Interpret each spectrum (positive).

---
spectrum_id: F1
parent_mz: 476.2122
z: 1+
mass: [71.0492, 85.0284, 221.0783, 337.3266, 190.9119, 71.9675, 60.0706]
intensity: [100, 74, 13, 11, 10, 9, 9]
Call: Likely formula C21H30O11 ([M+NH4]+, ion C21H34NO11+). Estimated probability 0.91.
Peak formulas, by exact mass: 71.0492 C4H7O+ | 85.0284 C4H5O2+
Structure candidates for C21H30O11 [M+NH4]+, most likely first: C=CCc1ccc(O)c(OC2OC(COC3OC(C)C(O)C(O)C3O)C(O)C(O)C2O)c1 (0.13) | C=CCc1ccc(OC2OC(COC3OC(C)C(O)C(O)C3O)C(O)C(O)C2O)c(O)c1 (0.12) | other (0.75)

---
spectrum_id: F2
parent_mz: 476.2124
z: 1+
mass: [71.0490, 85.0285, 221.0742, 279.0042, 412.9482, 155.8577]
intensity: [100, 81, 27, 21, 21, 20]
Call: Likely formula C21H30O11 ([M+NH4]+, ion C21H34NO11+). Estimated probability 0.90.
Peak formulas, by exact mass: 71.0490 C4H7O+ | 85.0285 C4H5O2+
Structure candidates for C21H30O11 [M+NH4]+, most likely first: C=CCc1ccc(O)c(OC2OC(COC3OC(C)C(O)C(O)C3O)C(O)C(O)C2O)c1 (0.12) | C=CCc1ccc(OC2OC(COC3OC(C)C(O)C(O)C3O)C(O)C(O)C2O)c(O)c1 (0.12) | other (0.76)

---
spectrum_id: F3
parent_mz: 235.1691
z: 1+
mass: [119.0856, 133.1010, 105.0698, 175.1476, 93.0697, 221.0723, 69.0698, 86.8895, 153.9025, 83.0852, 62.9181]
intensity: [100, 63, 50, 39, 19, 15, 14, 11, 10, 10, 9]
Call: Ion formula C15H23O2+; adduct and structure open. Estimated probability 0.98.
Peak formulas, by exact mass: 69.0698 C5H9+ (loss of C10H14O2) | 83.0852 C6H11+ (loss of C9H12O2) | 93.0697 C7H9+ (loss of C8H14O2) | 105.0698 C8H9+ (loss of C7H14O2) | 119.0856 C9H11+ (loss of C6H12O2) | 133.1010 C10H13+ (loss of C5H10O2) | 175.1476 C13H19+ (loss of C2H4O2)
Structure candidates for C15H24O3 [M+H-H2O]+, most likely first: CCC1OCC2(COC(C)=O)CC1C(C)=CC2C (0.15) | other (0.85)

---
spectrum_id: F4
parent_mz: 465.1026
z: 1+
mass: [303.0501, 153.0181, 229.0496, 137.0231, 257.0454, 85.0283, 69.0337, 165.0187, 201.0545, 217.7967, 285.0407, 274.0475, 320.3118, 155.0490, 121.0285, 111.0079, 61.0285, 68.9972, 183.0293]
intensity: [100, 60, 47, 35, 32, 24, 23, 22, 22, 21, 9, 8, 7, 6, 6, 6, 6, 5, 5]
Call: Ion formula C21H21O12+; adduct and structure open. Estimated probability 1.00.
Peak formulas, by exact mass: 61.0285 C2H5O2+ | 68.9972 C3HO2+ | 69.0337 C4H5O+ | 85.0283 C4H5O2+ | 111.0079 C5H3O3+ | 121.0285 C7H5O2+ | 137.0231 C7H5O3+ | 153.0181 C7H5O4+ | 155.0490 C11H7O+ | 165.0187 C8H5O4+ | 183.0293 C8H7O5+ | 201.0545 C12H9O3+ | 229.0496 C13H9O4+ | 257.0454 C14H9O5+ | 303.0501 C15H11O7+ (loss of C6H10O5)

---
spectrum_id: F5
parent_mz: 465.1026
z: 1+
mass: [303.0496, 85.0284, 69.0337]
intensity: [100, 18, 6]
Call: Ion formula C21H21O12+; adduct and structure open. Estimated probability 1.00.
Peak formulas, by exact mass: 69.0337 C4H5O+ | 85.0284 C4H5O2+ | 303.0496 C15H11O7+ (loss of C6H10O5)

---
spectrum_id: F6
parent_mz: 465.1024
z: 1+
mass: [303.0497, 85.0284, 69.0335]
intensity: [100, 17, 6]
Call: Ion formula C21H21O12+; adduct and structure open. Likely class: Flavonoids. Estimated probability 1.00.
Peak formulas, by exact mass: 69.0335 C4H5O+ | 85.0284 C4H5O2+ | 303.0497 C15H11O7+ (loss of C6H10O5)

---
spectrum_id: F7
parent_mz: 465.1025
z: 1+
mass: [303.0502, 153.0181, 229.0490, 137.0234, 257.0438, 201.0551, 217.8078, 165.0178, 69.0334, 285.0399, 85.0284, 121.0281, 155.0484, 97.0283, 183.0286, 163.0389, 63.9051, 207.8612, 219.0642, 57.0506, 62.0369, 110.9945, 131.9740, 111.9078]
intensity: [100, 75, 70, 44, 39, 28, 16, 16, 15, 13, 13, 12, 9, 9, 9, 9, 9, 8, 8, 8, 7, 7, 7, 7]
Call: Ion formula C21H21O12+; adduct and structure open. Estimated probability 1.00.
Peak formulas, by exact mass: 69.0334 C4H5O+ | 85.0284 C4H5O2+ | 97.0283 C5H5O2+ | 121.0281 C7H5O2+ | 137.0234 C7H5O3+ | 153.0181 C7H5O4+ | 155.0484 C11H7O+ | 163.0389 C9H7O3+ | 165.0178 C8H5O4+ | 183.0286 C8H7O5+ | 201.0551 C12H9O3+ | 219.0642 C12H11O4+ | 229.0490 C13H9O4+ | 257.0438 C14H9O5+ | 285.0399 C15H9O6+ (loss of C6H12O6) | 303.0502 C15H11O7+ (loss of C6H10O5)

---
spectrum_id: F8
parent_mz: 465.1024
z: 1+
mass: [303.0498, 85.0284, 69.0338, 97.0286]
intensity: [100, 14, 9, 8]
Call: Ion formula C21H21O12+; adduct and structure open. Likely class: Flavonoids. Estimated probability 1.00.
Peak formulas, by exact mass: 69.0338 C4H5O+ | 85.0284 C4H5O2+ | 97.0286 C5H5O2+ | 303.0498 C15H11O7+ (loss of C6H10O5)

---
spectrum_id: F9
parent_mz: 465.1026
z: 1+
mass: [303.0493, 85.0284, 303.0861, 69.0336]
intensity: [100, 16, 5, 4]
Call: Ion formula C21H21O12+; adduct and structure open. Estimated probability 1.00.
Peak formulas, by exact mass: 69.0336 C4H5O+ | 85.0284 C4H5O2+ | 303.0493 C15H11O7+ (loss of C6H10O5) | 303.0861 C16H15O6+ (loss of C5H6O6)

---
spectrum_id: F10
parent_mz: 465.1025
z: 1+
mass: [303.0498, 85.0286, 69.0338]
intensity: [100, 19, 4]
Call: Ion formula C21H21O12+; adduct and structure open. Estimated probability 1.00.
Peak formulas, by exact mass: 69.0338 C4H5O+ | 85.0286 C4H5O2+ | 303.0498 C15H11O7+ (loss of C6H10O5)

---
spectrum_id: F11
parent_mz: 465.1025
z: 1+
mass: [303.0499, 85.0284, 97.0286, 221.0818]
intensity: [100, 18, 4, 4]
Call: Ion formula C21H21O12+; adduct and structure open. Estimated probability 1.00.
Peak formulas, by exact mass: 85.0284 C4H5O2+ | 97.0286 C5H5O2+ | 221.0818 C12H13O4+ | 303.0499 C15H11O7+ (loss of C6H10O5)

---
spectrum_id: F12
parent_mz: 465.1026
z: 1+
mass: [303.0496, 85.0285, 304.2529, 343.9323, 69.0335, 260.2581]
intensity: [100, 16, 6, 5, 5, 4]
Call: Ion formula C21H21O12+; adduct and structure open. Estimated probability 1.00.
Peak formulas, by exact mass: 69.0335 C4H5O+ | 85.0285 C4H5O2+ | 303.0496 C15H11O7+ (loss of C6H10O5)

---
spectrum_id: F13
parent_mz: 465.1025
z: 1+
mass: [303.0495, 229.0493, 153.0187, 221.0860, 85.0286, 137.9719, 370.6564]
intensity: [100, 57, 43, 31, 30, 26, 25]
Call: Ion formula C21H21O12+; adduct and structure open. Likely class: Flavonoids. Estimated probability 1.00.
Peak formulas, by exact mass: 85.0286 C4H5O2+ | 153.0187 C7H5O4+ | 229.0493 C13H9O4+ | 303.0495 C15H11O7+ (loss of C6H10O5)

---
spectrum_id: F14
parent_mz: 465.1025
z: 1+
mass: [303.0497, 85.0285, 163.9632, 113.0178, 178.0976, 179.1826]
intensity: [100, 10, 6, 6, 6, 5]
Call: Ion formula C21H21O12+; adduct and structure open. Likely class: Flavonoids. Estimated probability 0.99.
Peak formulas, by exact mass: 85.0285 C4H5O2+ | 303.0497 C15H11O7+ (loss of C6H10O5)

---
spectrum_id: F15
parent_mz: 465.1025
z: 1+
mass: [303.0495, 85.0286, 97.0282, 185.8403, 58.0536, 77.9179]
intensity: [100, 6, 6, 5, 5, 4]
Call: Ion formula C21H21O12+; adduct and structure open. Estimated probability 1.00.
Peak formulas, by exact mass: 85.0286 C4H5O2+ | 97.0282 C5H5O2+ | 303.0495 C15H11O7+ (loss of C6H10O5)

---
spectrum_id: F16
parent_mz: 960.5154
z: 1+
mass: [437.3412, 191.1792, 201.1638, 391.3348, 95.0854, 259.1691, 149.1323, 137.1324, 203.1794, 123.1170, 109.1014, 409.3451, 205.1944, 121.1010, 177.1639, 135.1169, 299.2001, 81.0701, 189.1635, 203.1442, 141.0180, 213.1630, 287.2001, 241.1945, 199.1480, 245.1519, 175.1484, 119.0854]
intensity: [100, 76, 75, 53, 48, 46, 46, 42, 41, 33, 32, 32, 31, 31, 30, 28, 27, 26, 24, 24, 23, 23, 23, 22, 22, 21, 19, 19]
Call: Likely formula C47H74O19 ([M+NH4]+, ion C47H78NO19+). Estimated probability 0.99.
Peak formulas, by exact mass: 81.0701 C6H9+ | 95.0854 C7H11+ | 109.1014 C8H13+ | 119.0854 C9H11+ | 121.1010 C9H13+ | 123.1170 C9H15+ | 135.1169 C10H15+ | 137.1324 C10H17+ | 141.0180 C6H5O4+ | 149.1323 C11H17+ | 175.1484 C13H19+ | 177.1639 C13H21+ | 189.1635 C14H21+ | 191.1792 C14H23+ | 199.1480 C15H19+ | 201.1638 C15H21+ | 203.1794 C15H23+ | 205.1944 C15H25+ | 213.1630 C16H21+ | 241.1945 C18H25+ | 259.1691 C17H23O2+ | 287.2001 C19H27O2+ | 299.2001 C20H27O2+ | 391.3348 C29H43+ | 437.3412 C30H45O2+

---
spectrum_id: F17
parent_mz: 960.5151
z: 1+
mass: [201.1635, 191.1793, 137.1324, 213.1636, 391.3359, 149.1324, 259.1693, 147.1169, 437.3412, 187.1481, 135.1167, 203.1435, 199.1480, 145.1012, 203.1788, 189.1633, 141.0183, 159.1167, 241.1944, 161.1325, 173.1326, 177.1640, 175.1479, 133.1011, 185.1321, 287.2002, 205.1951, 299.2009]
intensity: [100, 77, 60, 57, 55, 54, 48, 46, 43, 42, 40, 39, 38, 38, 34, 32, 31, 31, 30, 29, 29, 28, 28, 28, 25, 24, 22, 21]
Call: Likely formula C47H74O19 ([M+NH4]+, ion C47H78NO19+). Likely class: Prenol lipids. Estimated probability 0.97.
Peak formulas, by exact mass: 133.1011 C10H13+ | 135.1167 C10H15+ | 137.1324 C10H17+ | 141.0183 C6H5O4+ | 145.1012 C11H13+ | 147.1169 C11H15+ | 149.1324 C11H17+ | 159.1167 C12H15+ | 161.1325 C12H17+ | 173.1326 C13H17+ | 175.1479 C13H19+ | 177.1640 C13H21+ | 185.1321 C14H17+ | 187.1481 C14H19+ | 189.1633 C14H21+ | 191.1793 C14H23+ | 199.1480 C15H19+ | 201.1635 C15H21+ | 203.1435 C14H19O+ | 203.1788 C15H23+ | 205.1951 C15H25+ | 213.1636 C16H21+ | 241.1944 C18H25+ | 259.1693 C17H23O2+ | 287.2002 C19H27O2+ | 299.2009 C20H27O2+ | 391.3359 C29H43+ | 437.3412 C30H45O2+

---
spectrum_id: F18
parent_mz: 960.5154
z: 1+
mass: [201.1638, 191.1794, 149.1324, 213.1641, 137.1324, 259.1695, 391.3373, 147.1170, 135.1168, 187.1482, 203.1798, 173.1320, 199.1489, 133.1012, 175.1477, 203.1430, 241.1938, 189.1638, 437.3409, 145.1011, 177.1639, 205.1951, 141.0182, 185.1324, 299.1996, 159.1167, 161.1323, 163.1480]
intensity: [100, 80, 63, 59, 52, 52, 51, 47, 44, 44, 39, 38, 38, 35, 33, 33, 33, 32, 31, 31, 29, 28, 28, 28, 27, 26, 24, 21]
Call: Likely formula C47H74O19 ([M+NH4]+, ion C47H78NO19+). Likely class: Prenol lipids. Estimated probability 0.97.
Peak formulas, by exact mass: 133.1012 C10H13+ | 135.1168 C10H15+ | 137.1324 C10H17+ | 141.0182 C6H5O4+ | 145.1011 C11H13+ | 147.1170 C11H15+ | 149.1324 C11H17+ | 159.1167 C12H15+ | 161.1323 C12H17+ | 163.1480 C12H19+ | 173.1320 C13H17+ | 175.1477 C13H19+ | 177.1639 C13H21+ | 185.1324 C14H17+ | 187.1482 C14H19+ | 189.1638 C14H21+ | 191.1794 C14H23+ | 199.1489 C15H19+ | 201.1638 C15H21+ | 203.1430 C14H19O+ | 203.1798 C15H23+ | 205.1951 C15H25+ | 213.1641 C16H21+ | 259.1695 C17H23O2+ | 299.1996 C20H27O2+ | 437.3409 C30H45O2+

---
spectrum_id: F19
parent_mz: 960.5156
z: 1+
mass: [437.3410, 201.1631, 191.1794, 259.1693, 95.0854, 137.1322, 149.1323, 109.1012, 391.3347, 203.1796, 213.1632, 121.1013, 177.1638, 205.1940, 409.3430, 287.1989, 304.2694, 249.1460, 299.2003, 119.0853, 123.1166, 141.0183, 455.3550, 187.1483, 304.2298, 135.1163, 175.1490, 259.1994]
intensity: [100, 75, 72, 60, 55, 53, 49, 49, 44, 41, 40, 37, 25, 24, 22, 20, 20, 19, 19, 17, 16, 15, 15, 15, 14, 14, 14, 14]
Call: Likely formula C47H74O19 ([M+NH4]+, ion C47H78NO19+). Estimated probability 0.96.
Peak formulas, by exact mass: 95.0854 C7H11+ | 109.1012 C8H13+ | 119.0853 C9H11+ | 121.1013 C9H13+ | 123.1166 C9H15+ | 135.1163 C10H15+ | 137.1322 C10H17+ | 141.0183 C6H5O4+ | 149.1323 C11H17+ | 175.1490 C13H19+ | 177.1638 C13H21+ | 187.1483 C14H19+ | 191.1794 C14H23+ | 201.1631 C15H21+ | 203.1796 C15H23+ | 213.1632 C16H21+ | 259.1693 C17H23O2+ | 299.2003 C20H27O2+ | 437.3410 C30H45O2+ | 455.3550 C33H45N+•

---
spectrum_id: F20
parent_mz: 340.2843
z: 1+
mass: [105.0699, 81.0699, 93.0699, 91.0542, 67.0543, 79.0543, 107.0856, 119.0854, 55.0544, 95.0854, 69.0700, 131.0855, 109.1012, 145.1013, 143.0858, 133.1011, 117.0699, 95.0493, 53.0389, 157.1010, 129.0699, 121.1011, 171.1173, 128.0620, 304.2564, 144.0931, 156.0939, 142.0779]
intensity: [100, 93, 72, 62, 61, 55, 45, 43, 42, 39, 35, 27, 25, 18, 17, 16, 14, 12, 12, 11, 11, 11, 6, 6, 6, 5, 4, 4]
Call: Ion formula C20H38NO3+; adduct and structure open. Estimated probability 1.00.
Peak formulas, by exact mass: 53.0389 C4H5+ | 55.0544 C4H7+ | 67.0543 C5H7+ | 69.0700 C5H9+ | 79.0543 C6H7+ | 81.0699 C6H9+ | 91.0542 C7H7+ | 93.0699 C7H9+ | 95.0493 C6H7O+ | 95.0854 C7H11+ | 105.0699 C8H9+ | 107.0856 C8H11+ | 109.1012 C8H13+ | 117.0699 C9H9+ | 119.0854 C9H11+ | 121.1011 C9H13+ | 129.0699 C10H9+ | 131.0855 C10H11+ | 133.1011 C10H13+ | 143.0858 C11H11+ (loss of C9H27NO3) | 145.1013 C11H13+ (loss of C9H25NO3) | 157.1010 C12H13+ (loss of C8H25NO3) | 171.1173 C13H15+ (loss of C7H23NO3)

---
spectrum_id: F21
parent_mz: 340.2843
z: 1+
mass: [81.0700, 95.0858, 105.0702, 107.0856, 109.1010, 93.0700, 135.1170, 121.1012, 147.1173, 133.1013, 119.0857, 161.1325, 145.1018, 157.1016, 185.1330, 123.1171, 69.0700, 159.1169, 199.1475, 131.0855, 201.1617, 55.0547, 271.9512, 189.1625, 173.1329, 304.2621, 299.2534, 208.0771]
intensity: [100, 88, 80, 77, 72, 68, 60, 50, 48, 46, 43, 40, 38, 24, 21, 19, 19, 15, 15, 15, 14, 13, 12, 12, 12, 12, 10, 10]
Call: Ion formula C20H38NO3+; adduct and structure open. Estimated probability 1.00.
Peak formulas, by exact mass: 55.0547 C4H7+ | 69.0700 C5H9+ | 81.0700 C6H9+ | 93.0700 C7H9+ | 95.0858 C7H11+ | 105.0702 C8H9+ | 107.0856 C8H11+ | 109.1010 C8H13+ | 119.0857 C9H11+ | 121.1012 C9H13+ | 123.1171 C9H15+ | 131.0855 C10H11+ | 133.1013 C10H13+ | 135.1170 C10H15+ | 145.1018 C11H13+ (loss of C9H25NO3) | 147.1173 C11H15+ (loss of C9H23NO3) | 157.1016 C12H13+ (loss of C8H25NO3) | 159.1169 C12H15+ (loss of C8H23NO3) | 161.1325 C12H17+ (loss of C8H21NO3) | 173.1329 C13H17+ (loss of C7H21NO3) | 185.1330 C14H17+ (loss of C6H21NO3)

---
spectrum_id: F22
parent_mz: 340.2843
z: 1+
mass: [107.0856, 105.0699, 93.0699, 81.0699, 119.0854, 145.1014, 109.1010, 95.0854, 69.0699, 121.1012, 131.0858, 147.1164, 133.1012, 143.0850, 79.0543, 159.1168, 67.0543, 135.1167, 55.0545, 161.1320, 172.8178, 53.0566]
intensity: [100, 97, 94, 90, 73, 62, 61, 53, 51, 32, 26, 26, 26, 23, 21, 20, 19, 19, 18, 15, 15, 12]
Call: Ion formula C20H38NO3+; adduct and structure open. Estimated probability 1.00.
Peak formulas, by exact mass: 55.0545 C4H7+ | 67.0543 C5H7+ | 69.0699 C5H9+ | 79.0543 C6H7+ | 81.0699 C6H9+ | 93.0699 C7H9+ | 95.0854 C7H11+ | 105.0699 C8H9+ | 107.0856 C8H11+ | 109.1010 C8H13+ | 119.0854 C9H11+ | 121.1012 C9H13+ | 131.0858 C10H11+ | 133.1012 C10H13+ | 135.1167 C10H15+ | 143.0850 C11H11+ (loss of C9H27NO3) | 145.1014 C11H13+ (loss of C9H25NO3) | 147.1164 C11H15+ (loss of C9H23NO3) | 159.1168 C12H15+ (loss of C8H23NO3) | 161.1320 C12H17+ (loss of C8H21NO3)
